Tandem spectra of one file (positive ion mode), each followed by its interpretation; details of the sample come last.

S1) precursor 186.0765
peak 80.0503 / 16 [C5H6N+], peak 81.0344 / 28 [C5H5O+], peak 83.0864 / 20 [C6H11+], peak 84.0451 / 17 [C4H6NO+], peak 85.0293 / 23 [C4H5O2+], peak 88.0223 / 81, peak 109.0768 / 31, peak 121.9664 / 21, peak 122.0605 / 64 [C7H8NO+ (loss of CH2O2 + H2O)], peak 124.0398 / 14 [C6H6NO2+ (loss of C2H6O2)], peak 126.0555 / 57 [C6H8NO2+ (loss of C2H4O2)], peak 138.0553 / 27 [C7H8NO2+ (loss of CH4O2)], peak 144.0660 / 100 [C6H10NO3+ (loss of C2H2O)], peak 150.0558 / 21 [C8H8NO2+ (loss of 2 H2O)], peak 151.0871 / 16, peak 168.0660 / 33 [C8H10NO3+ (loss of H2O)], peak 169.0975 / 20, peak 186.0770 / 73 [C8H12NO4+ precursor]
Interpretation: Composition C8H12NO4+; not identified further. tR 1414 s.
Candidates, with the chance of each: N-Acetyl-D-Mannosamine, CC(=O)NC(C=O)C(O)C(O)C(O)CO as [M+H-2H2O]+ 0.22; 2-Acetamidoglucal, CC(=O)NC1=COC(CO)C(O)C1O as [M+H-H2O]+ 0.06; CC(=O)NC1C2OCC(O2)C(O)C1O as [M+H-H2O]+ 0.04; not listed 0.68

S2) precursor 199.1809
peak 55.0552 / 2, peak 72.0452 / 6 [C3H6NO+], peak 74.0973 / 100 [C4H12N+], peak 75.1007 / 5, peak 83.0862 / 6 [C6H11+], peak 90.9774 / 22, peak 100.0764 / 33 [C5H10NO+ (loss of C6H13N)], peak 109.0767 / 5 [C6H9N2+ (loss of C5H14O)], peak 121.0766 / 4, peak 126.0922 / 2, peak 135.0920 / 4, peak 136.0762 / 3, peak 158.1544 / 2, peak 163.0869 / 5, peak 164.0713 / 3, peak 181.0977 / 5, peak 182.0818 / 4, peak 199.1812 / 35 [C11H23N2O+ precursor]
Interpretation: Ion C11H23N2O+, likely [M+H]+ of C11H22N2O; structure open. tR 1415 s.
Candidates for C11H22N2O [M+H]+, with the chance of each: 3-cyclohexyl-1,1-diethylurea, CCN(CC)C(=O)NC1CCCCC1 0.16; 3-(cyclopentylmethyl)-1,1-diethylurea, CCN(CC)C(=O)NCC1CCCC1 0.05; not listed 0.79

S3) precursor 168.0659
peak 86.0606 / 10 [C4H8NO+ (loss of C4H2O2)], peak 108.0449 / 8 [C6H6NO+ (loss of C2H4O2)], peak 109.0289 / 11 [C6H5O2+ (loss of C2H5NO)], peak 109.0653 / 9 [C7H9O+ (loss of CHNO2)], peak 109.0769 / 17, peak 110.0605 / 8 [C6H8NO+ (loss of C2H2O2)], peak 122.0611 / 17 [C7H8NO+ (loss of CH2O2)], peak 123.0919 / 16, peak 124.0400 / 10 [C6H6NO2+ (loss of C2H4O)], peak 125.0476 / 11 [C6H7NO2+•], peak 126.0554 / 28 [C6H8NO2+ (loss of C2H2O)], peak 127.0395 / 60 [C6H7O3+ (loss of C2H3N)], peak 133.0765 / 13, peak 140.0711 / 14 [C7H10NO2+ (loss of CO)], peak 141.0705 / 18, peak 150.0555 / 19 [C8H8NO2+ (loss of H2O)], peak 151.0870 / 59, peak 168.0662 / 100 [C8H10NO3+ precursor]
Interpretation: Composition C8H10NO3+; not identified further. tR 1427 s.

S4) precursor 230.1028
peak 69.0342 / 10 [C4H5O+], peak 80.0501 / 9 [C5H6N+], peak 81.0341 / 34 [C5H5O+], peak 86.0608 / 92 [C4H8NO+], peak 97.0290 / 16 [C5H5O2+], peak 98.0608 / 100 [C5H8NO+], peak 140.0711 / 8 [C7H10NO2+ (loss of C3H6O3)], peak 140.1076 / 8 [C8H14NO+ (loss of C2H2O4)], peak 166.0869 / 11 [C9H12NO2+ (loss of CH2O2 + H2O)], peak 182.0821 / 13 [C9H12NO3+ (loss of CH4O2)], peak 185.0722 / 12, peak 189.0660 / 16, peak 194.0817 / 48 [C10H12NO3+ (loss of 2 H2O)], peak 212.0919 / 31, peak 213.0668 / 41, peak 213.1247 / 11, peak 216.0939 / 13, peak 230.1041 / 73 [C10H16NO5+ precursor]
Interpretation: Composition C10H16NO5+; not identified further. tR 1427 s.

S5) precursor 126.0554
peak 80.0503 / 2 [C5H6N+ (loss of CH2O2)], peak 81.0342 / 1 [C5H5O+ (loss of CH3NO)], peak 108.0451 / 13 [C6H6NO+ (loss of H2O)], peak 109.0289 / 1 [C6H5O2+ (loss of NH3)], peak 109.0487 / 2, peak 126.0556 / 100 [C6H8NO2+ precursor]
Interpretation: Composition C6H8NO2+; not identified further. tR 1428 s.

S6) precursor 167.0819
peak 80.0500 / 5 [C5H6N+ (loss of C3H5NO2)], peak 81.0341 / 5 [C5H5O+ (loss of C3H6N2O)], peak 84.9604 / 4, peak 86.0607 / 5 [C4H8NO+ (loss of C4H3NO)], peak 98.0607 / 6 [C5H8NO+ (loss of C3H3NO)], peak 107.0608 / 5 [C6H7N2+ (loss of C2H4O2)], peak 108.0450 / 17 [C6H6NO+ (loss of C2H5NO)], peak 121.0765 / 10 [C7H9N2+ (loss of CH2O2)], peak 122.0607 / 20 [C7H8NO+ (loss of CH3NO)], peak 125.0477 / 8, peak 125.0714 / 7 [C6H9N2O+ (loss of C2H2O)], peak 126.0556 / 100 [C6H8NO2+ (loss of C2H3N)], peak 127.0396 / 53, peak 140.0710 / 13 [C7H10NO2+ (loss of HCN)], peak 149.0714 / 14 [C8H9N2O+ (loss of H2O)], peak 150.0556 / 19 [C8H8NO2+ (loss of NH3)], peak 150.0918 / 5, peak 167.0825 / 36 [C8H11N2O2+ precursor]
Interpretation: Composition C8H11N2O2+; not identified further. tR 1429 s.

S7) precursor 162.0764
peak 58.0297 / 20 [C2H4NO+], peak 60.0454 / 51 [C2H6NO+], peak 69.0344 / 13 [C4H5O+ (loss of C2H7NO3)], peak 72.0453 / 11 [C3H6NO+ (loss of C3H6O3)], peak 80.0502 / 8 [C5H6N+ (loss of CH6O4)], peak 81.0342 / 9 [C5H5O+ (loss of CH7NO3)], peak 84.0452 / 14 [C4H6NO+ (loss of C2H6O3)], peak 85.0292 / 50 [C4H5O2+ (loss of C2H7NO2)], peak 86.0245 / 41 [C3H4NO2+ (loss of C3H8O2)], peak 97.0292 / 15 [C5H5O2+ (loss of CH7NO2)], peak 98.0608 / 30 [C5H8NO+ (loss of CH2O2 + H2O)], peak 105.0341 / 7, peak 116.0712 / 32 [C5H10NO2+ (loss of CH2O2)], peak 126.0555 / 26 [C6H8NO2+ (loss of 2 H2O)], peak 127.0398 / 7 [C6H7O3+ (loss of H2O + NH3)], peak 144.0660 / 100 [C6H10NO3+ (loss of H2O)], peak 145.0684 / 9, peak 162.0769 / 60 [C6H12NO4+ precursor]
Interpretation: Composition C6H12NO4+; not identified further. tR 1431 s.
Candidates, with the chance of each: 2-amino-3,4,5,6-tetrahydroxyhexanal, NC(C=O)C(O)C(O)C(O)CO as [M+H-H2O]+ 0.11; Glucosamine, NC1C(O)OC(CO)C(O)C1O as [M+H-H2O]+ 0.05; 3-amino-2,3-dideoxy-scyllo-inosose, NC1CC(=O)C(O)C(O)C1O as [M+H]+ 0.03; not listed 0.81

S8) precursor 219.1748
peak 81.0706 / 3 [C6H9+], peak 82.9456 / 5, peak 90.0556 / 10, peak 91.0550 / 33 [C7H7+], peak 106.0654 / 4, peak 117.0706 / 5 [C9H9+], peak 121.1018 / 5 [C9H13+ (loss of C6H10O)], peak 146.0607 / 4, peak 159.1174 / 3 [C12H15+ (loss of C3H8O)], peak 161.0593 / 4, peak 174.0558 / 3, peak 174.0912 / 3, peak 177.1278 / 4 [C12H17O+ (loss of C3H6)], peak 203.1438 / 20 [C14H19O+ (loss of CH4)], peak 204.0937 / 15, peak 204.1475 / 4, peak 205.1598 / 15 [C14H21O+ (loss of CH2)], peak 219.1751 / 100 [C15H23O+ precursor]
Interpretation: Composition C15H23O+; not identified further. tR 1433 s.
Candidates for C15H24O2 [M+H-H2O]+, with the chance of each: 3,5-Di-tert-butyl-4-hydroxybenzyl alcohol, CC(C)(C)c1cc(CO)cc(C(C)(C)C)c1O 0.06; 2,6-di-tert-butyl-4-methoxyphenol, COc1cc(C(C)(C)C)c(O)c(C(C)(C)C)c1 0.05; not listed 0.89

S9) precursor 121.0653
peak 53.0394 / 9 [C4H5+ (loss of C4H4O)], peak 55.0187 / 4 [C3H3O+ (loss of C5H6)], peak 79.0550 / 10 [C6H7+ (loss of C2H2O)], peak 80.0502 / 11, peak 80.9486 / 17, peak 81.0344 / 5 [C5H5O+ (loss of C3H4)], peak 91.0205 / 2, peak 91.0549 / 31 [C7H7+ (loss of CH2O)], peak 93.0455 / 30, peak 93.0707 / 37 [C7H9+ (loss of CO)], peak 94.0659 / 31, peak 95.0499 / 14 [C6H7O+ (loss of C2H2)], peak 103.0551 / 13 [C8H7+ (loss of H2O)], peak 104.0505 / 4, peak 105.0705 / 13, peak 107.0732 / 2, peak 121.0654 / 100 [C8H9O+ precursor]
Interpretation: Composition C8H9O+; not identified further. tR 1434 s.

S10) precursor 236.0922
peak 71.0863 / 15, peak 81.0345 / 5 [C5H5O+], peak 90.9773 / 7, peak 108.0453 / 6 [C6H6NO+], peak 111.0446 / 6 [C6H7O2+], peak 122.0608 / 6 [C7H8NO+], peak 146.0595 / 5, peak 149.0238 / 100 [C8H5O3+ (loss of C4H9NO)], peak 176.0715 / 8 [C10H10NO2+ (loss of C2H4O2)], peak 194.0815 / 18 [C10H12NO3+ (loss of C2H2O)], peak 195.1136 / 7, peak 196.0615 / 8 [C9H10NO4+ (loss of C3H4)], peak 200.0708 / 5 [C12H10NO2+ (loss of 2 H2O)], peak 208.0972 / 8 [C11H14NO3+ (loss of CO)], peak 218.0815 / 22 [C12H12NO3+ (loss of H2O)], peak 219.0775 / 8, peak 219.1133 / 24, peak 236.0917 / 58 [C12H14NO4+ precursor]
Interpretation: Composition C12H14NO4+; not identified further. tR 1437 s.
Candidates for C12H13NO4 [M+H]+, with the chance of each: O=Cc1ccc(CO)n1Cc1ccc(CO)o1 0.13; not listed 0.87

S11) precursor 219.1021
peak 53.0031 / 13 [C3HO+], peak 71.0864 / 100 [C5H11+], peak 72.0897 / 7, peak 82.9456 / 9, peak 90.9772 / 3, peak 91.0549 / 3, peak 121.0290 / 5 [C7H5O2+ (loss of C6H10O)], peak 149.0238 / 55 [C8H5O3+ (loss of C5H10)], peak 150.0271 / 6, peak 203.1436 / 8, peak 205.1594 / 4
Interpretation: Composition C13H15O3+; not identified further. tR 1438 s.

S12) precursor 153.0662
peak 58.0658 / 7, peak 59.0738 / 6, peak 80.0503 / 17 [C5H6N+ (loss of C2H3NO2)], peak 98.0606 / 9 [C5H8NO+ (loss of C2HNO)], peak 107.0611 / 20 [C6H7N2+ (loss of CH2O2)], peak 108.0450 / 66 [C6H6NO+ (loss of CH3NO)], peak 109.0764 / 8 [C6H9N2+ (loss of CO2)], peak 110.0604 / 7 [C6H8NO+ (loss of HNCO)], peak 111.0558 / 12 [C5H7N2O+ (loss of C2H2O)], peak 113.0350 / 8 [C4H5N2O2+ (loss of C3H4)], peak 125.0714 / 34 [C6H9N2O+ (loss of CO)], peak 126.0555 / 100 [C6H8NO2+ (loss of HCN)], peak 126.0917 / 6, peak 135.0559 / 27 [C7H7N2O+ (loss of H2O)], peak 135.0919 / 19, peak 136.0396 / 7 [C7H6NO2+ (loss of NH3)], peak 136.0761 / 25, peak 153.0659 / 51 [C7H9N2O2+ precursor]
Interpretation: Composition C7H9N2O2+; not identified further. tR 1439 s.

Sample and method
Organism: Cyrtopodium glutiniferum
MS platform: Q Exactive Plus
Preparation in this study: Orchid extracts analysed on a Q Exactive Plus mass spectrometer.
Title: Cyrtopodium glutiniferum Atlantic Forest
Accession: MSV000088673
